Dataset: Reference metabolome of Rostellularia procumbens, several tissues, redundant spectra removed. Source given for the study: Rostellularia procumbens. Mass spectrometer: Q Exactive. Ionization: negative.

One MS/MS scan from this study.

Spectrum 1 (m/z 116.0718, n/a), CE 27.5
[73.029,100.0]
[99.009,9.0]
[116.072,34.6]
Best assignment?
C5H10NO2-; most likely C5H11NO2 as [M-H]-. No structure assigned. Confidence 0.94.
Fragment ions: 116.072 C5H10NO2- precursor | 73.029 C3H5O2- (loss of C2H5N)
